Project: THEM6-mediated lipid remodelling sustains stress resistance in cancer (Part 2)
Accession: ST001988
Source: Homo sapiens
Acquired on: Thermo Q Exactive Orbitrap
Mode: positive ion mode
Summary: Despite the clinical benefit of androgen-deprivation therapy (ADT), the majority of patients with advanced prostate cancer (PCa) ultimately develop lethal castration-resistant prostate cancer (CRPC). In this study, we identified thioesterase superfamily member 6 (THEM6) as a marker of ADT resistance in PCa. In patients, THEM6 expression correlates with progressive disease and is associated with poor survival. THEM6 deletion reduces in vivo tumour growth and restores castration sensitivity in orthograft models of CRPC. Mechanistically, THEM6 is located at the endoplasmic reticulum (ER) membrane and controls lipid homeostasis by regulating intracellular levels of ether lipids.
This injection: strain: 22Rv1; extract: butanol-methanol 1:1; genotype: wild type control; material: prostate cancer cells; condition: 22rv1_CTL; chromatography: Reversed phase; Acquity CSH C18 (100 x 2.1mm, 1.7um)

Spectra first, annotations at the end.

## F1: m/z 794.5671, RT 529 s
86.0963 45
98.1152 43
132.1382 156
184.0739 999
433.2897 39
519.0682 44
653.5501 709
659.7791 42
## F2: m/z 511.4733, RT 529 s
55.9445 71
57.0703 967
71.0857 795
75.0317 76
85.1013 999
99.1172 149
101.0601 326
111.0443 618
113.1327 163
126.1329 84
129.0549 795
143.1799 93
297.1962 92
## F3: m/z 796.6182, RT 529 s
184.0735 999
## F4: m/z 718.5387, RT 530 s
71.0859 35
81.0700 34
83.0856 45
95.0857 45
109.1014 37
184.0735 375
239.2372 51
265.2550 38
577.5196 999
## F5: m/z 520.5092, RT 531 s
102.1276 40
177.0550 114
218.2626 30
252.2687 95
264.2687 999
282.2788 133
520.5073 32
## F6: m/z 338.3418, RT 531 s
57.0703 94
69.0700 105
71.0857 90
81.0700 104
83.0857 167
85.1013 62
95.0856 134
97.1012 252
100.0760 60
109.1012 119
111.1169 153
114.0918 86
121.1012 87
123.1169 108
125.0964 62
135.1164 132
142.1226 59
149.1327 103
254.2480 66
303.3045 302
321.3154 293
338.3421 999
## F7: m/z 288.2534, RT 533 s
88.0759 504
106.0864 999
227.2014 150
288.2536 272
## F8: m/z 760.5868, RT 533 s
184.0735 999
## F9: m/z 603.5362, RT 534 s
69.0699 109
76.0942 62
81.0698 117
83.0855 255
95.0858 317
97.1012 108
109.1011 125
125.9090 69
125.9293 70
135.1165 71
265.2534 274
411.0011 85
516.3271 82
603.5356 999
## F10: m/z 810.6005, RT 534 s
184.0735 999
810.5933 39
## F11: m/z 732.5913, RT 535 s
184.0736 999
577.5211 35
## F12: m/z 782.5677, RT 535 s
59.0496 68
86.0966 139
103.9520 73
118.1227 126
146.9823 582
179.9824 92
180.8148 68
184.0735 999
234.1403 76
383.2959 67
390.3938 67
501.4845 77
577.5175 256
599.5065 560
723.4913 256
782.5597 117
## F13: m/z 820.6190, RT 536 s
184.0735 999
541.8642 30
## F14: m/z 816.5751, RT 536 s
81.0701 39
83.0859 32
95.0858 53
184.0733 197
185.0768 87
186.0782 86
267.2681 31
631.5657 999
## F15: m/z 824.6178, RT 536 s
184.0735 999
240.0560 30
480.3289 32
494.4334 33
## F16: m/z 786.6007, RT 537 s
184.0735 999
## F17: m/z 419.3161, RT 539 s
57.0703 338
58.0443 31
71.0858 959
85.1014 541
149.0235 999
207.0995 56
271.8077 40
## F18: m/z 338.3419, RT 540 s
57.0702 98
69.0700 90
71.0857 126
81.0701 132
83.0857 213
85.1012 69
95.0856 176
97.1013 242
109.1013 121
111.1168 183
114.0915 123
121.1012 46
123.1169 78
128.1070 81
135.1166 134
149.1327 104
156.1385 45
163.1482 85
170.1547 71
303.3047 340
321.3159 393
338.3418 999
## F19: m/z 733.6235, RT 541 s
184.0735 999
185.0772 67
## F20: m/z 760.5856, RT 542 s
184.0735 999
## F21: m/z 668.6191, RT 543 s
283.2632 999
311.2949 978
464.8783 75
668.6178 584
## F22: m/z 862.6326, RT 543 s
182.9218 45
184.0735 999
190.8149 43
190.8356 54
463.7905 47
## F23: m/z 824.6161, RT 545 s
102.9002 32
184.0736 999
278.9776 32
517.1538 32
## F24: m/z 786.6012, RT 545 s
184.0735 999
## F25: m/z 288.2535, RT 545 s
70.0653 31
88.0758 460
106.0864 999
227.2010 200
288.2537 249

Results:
F1 (794.5671): Composition C45H81NO8P+; not identified further.
Peak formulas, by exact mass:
  653.5501 C43H73O4+
  184.0739 C5H15NO4P+
  132.1382 C7H18NO+
  86.0963 C5H12N+
F2 (511.4733): Composition C32H63O4+; not identified further. Likely class: Fatty Acyls.
Peak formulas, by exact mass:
  143.1799 C10H23+
  129.0549 C6H9O3+
  113.1327 C8H17+
  111.0443 C6H7O2+
  101.0601 C5H9O2+
  99.1172 C7H15+
  85.1013 C6H13+
  71.0857 C5H11+
  57.0703 C4H9+
F3 (796.6182): [M+H]+ of PC O-38:4, C46H86NO7P (rule-based lipid annotation).
Peak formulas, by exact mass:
  184.0735 C5H15NO4P+
F4 (718.5387): Composition C39H77NO8P+; not identified further. Likely class: Glycerophospholipids.
Peak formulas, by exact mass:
  577.5196 C37H69O4+
  239.2372 C16H31O+
  184.0735 C5H15NO4P+
  95.0857 C7H11+
  83.0856 C6H11+
F5 (520.5092): Fragments are those of a ceramide. Mass fits Cer 18:1;O2/16:0, C34H67NO3, as [M+H-H2O]+.
Peak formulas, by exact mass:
  520.5073 precursor
  282.2788 C18H36NO+
  264.2687 C18H34N+
  252.2687 C17H34N+
  102.1276 C6H16N+
F6 (338.3418): [M+H]+ of FA 22:1 amide, C22H43NO; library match, given at the level the spectrum supports.
Peak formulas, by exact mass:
  338.3421 precursor
  321.3154 C22H41O+
  303.3045 C22H39+
  149.1327 C11H17+
  142.1226 C8H16NO+
  135.1164 C10H15+
  125.0964 C8H13O+
  123.1169 C9H15+
  121.1012 C9H13+
  114.0918 C6H12NO+
  111.1169 C8H15+
  109.1012 C8H13+
  100.0760 C5H10NO+
  97.1012 C7H13+
  95.0856 C7H11+
  85.1013 C6H13+
  83.0857 C6H11+
  81.0700 C6H9+
  71.0857 C5H11+
  69.0700 C5H9+
  57.0703 C4H9+
F7 (288.2534): [M+H]+, C16H33NO3, CCCCCCCCCCCC(=O)N(CCO)CCO, Lauryl diethanolamide [level 2] Chain, branch and double-bond positions are not determined. Class: Fatty Acyls.
Peak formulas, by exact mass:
  288.2536 precursor
  227.2014 C14H27O2+
  106.0864 C4H12NO2+
  88.0759 C4H10NO+
F8 (760.5868): C42H83NO8P+; most likely C42H82NO8P as [M+H]+. No structure assigned.
Peak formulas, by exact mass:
  184.0735 C5H15NO4P+
F9 (603.5362): C39H71O4+; most likely C39H72O5 as [M+H-H2O]+. No structure assigned.
Peak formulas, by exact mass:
  603.5356 precursor
  265.2534 C18H33O+
  135.1165 C10H15+
  109.1011 C8H13+
  97.1012 C7H13+
  95.0858 C7H11+
  83.0855 C6H11+
  81.0698 C6H9+
  69.0699 C5H9+
F10 (810.6005): phosphatidylcholine; PC 38:4; C46H84NO8P; [M+H]+.
Peak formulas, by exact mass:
  810.5933 precursor
  184.0735 C5H15NO4P+
F11 (732.5913): ether phosphatidylcholine; PC O-33:1; C41H82NO7P; [M+H]+.
Peak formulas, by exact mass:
  184.0736 C5H15NO4P+
F12 (782.5677): Composition C42H82NNaO8P+; not identified further. Likely class: Glycerophospholipids.
Peak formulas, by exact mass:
  782.5597 precursor
  723.4913 C39H73NaO8P+
  599.5065 C39H67O4+
  383.2959 C26H39O2+
  146.9823 C2H5NaO4P+
  118.1227 C6H16NO+
  86.0966 C5H12N+
  59.0496 C3H7O+
F13 (820.6190): Level 3: PC O-40:6 | C48H86NO7P | [M+H]+.
Peak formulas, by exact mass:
  184.0735 C5H15NO4P+
F14 (816.5751): Level 3: PS 38:2 | C44H82NO10P | [M+H]+.
Peak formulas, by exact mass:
  631.5657 C41H75O4+
  95.0858 C7H11+
F15 (824.6178): Composition C47H87NO8P+; not identified further.
Peak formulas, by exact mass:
  184.0735 C5H15NO4P+
F16 (786.6007): Composition C44H85NO8P+; not identified further. Likely class: Glycerophospholipids.
Peak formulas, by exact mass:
  184.0735 C5H15NO4P+
F17 (419.3161): Best formula C26H42O4 as [M+H]+; not identified further.
Peak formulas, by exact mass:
  149.0235 C8H5O3+
  85.1014 C6H13+
  71.0858 C5H11+
  57.0703 C4H9+
F18 (338.3419): FA 22:1 amide, C22H43NO, [M+H]+ (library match). (fatty acid amide).
Peak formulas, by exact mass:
  338.3418 precursor
  321.3159 C22H41O+
  303.3047 C22H39+
  170.1547 C10H20NO+
  163.1482 C12H19+
  156.1385 C9H18NO+
  149.1327 C11H17+
  135.1166 C10H15+
  128.1070 C7H14NO+
  123.1169 C9H15+
  121.1012 C9H13+
  114.0915 C6H12NO+
  111.1168 C8H15+
  109.1013 C8H13+
  97.1013 C7H13+
  95.0856 C7H11+
  85.1012 C6H13+
  83.0857 C6H11+
  81.0701 C6H9+
  71.0857 C5H11+
  69.0700 C5H9+
  57.0702 C4H9+
F19 (733.6235): C41H86N2O6P+; most likely C41H85N2O6P as [M+H]+. No structure assigned. Likely class: Sphingolipids.
Peak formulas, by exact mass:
  184.0735 C5H15NO4P+
F20 (760.5856): C42H83NO8P+; most likely C42H82NO8P as [M+H]+. No structure assigned. Likely class: Glycerophospholipids.
Peak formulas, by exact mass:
  184.0735 C5H15NO4P+
F21 (668.6191): Composition C41H82NO5+; not identified further.
Peak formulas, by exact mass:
  668.6178 precursor
  311.2949 C20H39O2+
  283.2632 C18H35O2+
F22 (862.6326): PC 42:6, C50H88NO8P, [M+H]+; phosphatidylcholine by its class-specific fragments.
Peak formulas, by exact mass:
  184.0735 C5H15NO4P+
F23 (824.6161): Composition C47H87NO8P+; not identified further. Likely class: Glycerophospholipids.
Peak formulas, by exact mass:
  184.0736 C5H15NO4P+
F24 (786.6012): Composition C44H85NO8P+; not identified further.
Peak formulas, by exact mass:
  184.0735 C5H15NO4P+
F25 (288.2535): Lauryl diethanolamide, C16H33NO3, [M+H]+, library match (level 2). SMILES CCCCCCCCCCCC(=O)N(CCO)CCO Chain isomers are possible. (Lipids and lipid-like molecules > Fatty Acyls).
Peak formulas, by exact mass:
  288.2537 precursor
  227.2010 C14H27O2+
  106.0864 C4H12NO2+
  88.0758 C4H10NO+
  70.0653 C4H8N+
